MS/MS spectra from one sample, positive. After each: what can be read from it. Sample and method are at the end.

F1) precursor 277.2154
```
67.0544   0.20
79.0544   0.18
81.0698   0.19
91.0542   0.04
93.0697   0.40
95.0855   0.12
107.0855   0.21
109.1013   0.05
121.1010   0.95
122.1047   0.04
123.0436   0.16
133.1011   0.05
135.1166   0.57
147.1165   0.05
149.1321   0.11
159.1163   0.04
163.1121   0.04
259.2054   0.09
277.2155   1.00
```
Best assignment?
Composition C18H29O2+; not identified further. (p = 1.00). RT = 5.1 min.
Peaks: 277.2155 C18H29O2+ precursor | 259.2054 C18H27O+ loss of H2O | 163.1121 C11H15O+ | 159.1163 C12H15+ | 149.1321 C11H17+ | 147.1165 C11H15+ | 135.1166 C10H15+ | 133.1011 C10H13+ | 123.0436 C7H7O2+ | 121.1010 C9H13+ | 109.1013 C8H13+ | 107.0855 C8H11+ | 95.0855 C7H11+ | 93.0697 C7H9+ | 91.0542 C7H7+ | 81.0698 C6H9+ | 79.0544 C6H7+ | 67.0544 C5H7+

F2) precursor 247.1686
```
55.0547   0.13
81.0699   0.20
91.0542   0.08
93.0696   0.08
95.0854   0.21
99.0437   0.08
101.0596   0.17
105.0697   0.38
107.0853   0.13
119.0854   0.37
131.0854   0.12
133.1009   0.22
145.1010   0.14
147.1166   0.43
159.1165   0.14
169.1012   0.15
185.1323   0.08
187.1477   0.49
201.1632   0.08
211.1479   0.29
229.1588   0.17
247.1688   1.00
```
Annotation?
Composition C16H23O2+; not identified further. (p = 1.00). RT = 5.1 min.
Peaks: 247.1688 C16H23O2+ precursor | 229.1588 C16H21O+ loss of H2O | 211.1479 C16H19+ loss of 2 H2O | 201.1632 C15H21+ loss of CH2O2 | 187.1477 C14H19+ loss of C2H4O2 | 185.1323 C14H17+ loss of C2H6O2 | 169.1012 C13H13+ loss of C3H10O2 | 159.1165 C12H15+ loss of C4H8O2 | 147.1166 C11H15+ | 145.1010 C11H13+ | 133.1009 C10H13+ | 131.0854 C10H11+ | 119.0854 C9H11+ | 107.0853 C8H11+ | 105.0697 C8H9+ | 101.0596 C5H9O2+ | 99.0437 C5H7O2+ | 95.0854 C7H11+ | 93.0696 C7H9+ | 91.0542 C7H7+ | 81.0699 C6H9+ | 55.0547 C4H7+

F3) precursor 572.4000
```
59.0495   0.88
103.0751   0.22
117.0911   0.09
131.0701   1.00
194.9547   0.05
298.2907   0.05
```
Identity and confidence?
Likely formula C27H54O11 ([M+NH4]+, ion C27H58NO11+). (p = 0.99). RT = 5.0 min.
Peaks: 131.0701 C6H11O3+ | 117.0911 C6H13O2+ | 103.0751 C5H11O2+ | 59.0495 C3H7O+
Structure candidates for C27H54O11 [M+NH4]+, most likely first: CC(O)COC(C)COC(C)COC(C)COC(C)COC(C)COC(C)COC(C)COC(C)C(=O)O (in silico), p=10% | CC(O)COC(C)COC(C)COC(C)C(=O)OC(C)COC(C)COC(C)COC(C)COC(C)CO, p=8% | CC(O)COC(C)COC(C)COC(C)COC(C)COC(C)COC(C)COC(C)COCCC(=O)O, p=7% | other, p=75%

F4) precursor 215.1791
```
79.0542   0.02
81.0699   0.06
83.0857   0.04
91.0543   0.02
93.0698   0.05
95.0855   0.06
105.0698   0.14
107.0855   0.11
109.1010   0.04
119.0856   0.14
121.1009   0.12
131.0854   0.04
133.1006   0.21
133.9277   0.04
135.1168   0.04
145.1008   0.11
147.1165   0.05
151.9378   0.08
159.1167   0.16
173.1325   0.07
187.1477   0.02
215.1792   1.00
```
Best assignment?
Composition C16H23+; not identified further. (p = 1.00). RT = 5.1 min.
Peaks: 215.1792 C16H23+ precursor | 187.1477 C14H19+ loss of C2H4 | 173.1325 C13H17+ loss of C3H6 | 159.1167 C12H15+ loss of C4H8 | 147.1165 C11H15+ loss of C5H8 | 145.1008 C11H13+ loss of C5H10 | 135.1168 C10H15+ loss of C6H8 | 133.1006 C10H13+ loss of C6H10 | 131.0854 C10H11+ loss of C6H12 | 121.1009 C9H13+ loss of C7H10 | 119.0856 C9H11+ loss of C7H12 | 109.1010 C8H13+ | 107.0855 C8H11+ | 105.0698 C8H9+ | 95.0855 C7H11+ | 93.0698 C7H9+ | 91.0543 C7H7+ | 83.0857 C6H11+ | 81.0699 C6H9+ | 79.0542 C6H7+

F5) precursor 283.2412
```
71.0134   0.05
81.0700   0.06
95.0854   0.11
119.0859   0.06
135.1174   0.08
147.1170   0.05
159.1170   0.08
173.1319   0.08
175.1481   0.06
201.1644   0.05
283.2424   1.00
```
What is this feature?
Composition C21H31+; not identified further. (p = 0.98). RT = 5.1 min.
Peaks: 283.2424 C21H31+ precursor | 201.1644 C15H21+ loss of C6H10 | 175.1481 C13H19+ | 173.1319 C13H17+ | 159.1170 C12H15+ | 147.1170 C11H15+ | 135.1174 C10H15+ | 119.0859 C9H11+ | 95.0854 C7H11+ | 81.0700 C6H9+
Structure candidates, most likely first: C=CC1CCC2C3C(O)CC4CC(O)CCC4(C)C3CCC12C as [M+H-2H2O]+, p=7% | C=C1C=C2C=CC3C(CCC4(C)C(C)CCC34)C2(C)CC1 as [M+H]+, p=4% | other, p=89%

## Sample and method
Sample origin: Rattus
Instrument: Q Exactive
Preparation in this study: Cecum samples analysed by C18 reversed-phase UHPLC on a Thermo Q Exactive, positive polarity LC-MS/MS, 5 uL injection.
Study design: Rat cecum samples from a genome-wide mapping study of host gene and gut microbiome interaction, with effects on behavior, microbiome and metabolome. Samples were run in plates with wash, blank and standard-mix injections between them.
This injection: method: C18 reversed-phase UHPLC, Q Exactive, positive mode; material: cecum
Study: SEED - Rat Cecum
Keywords: SEED, CMI, rat, cecum
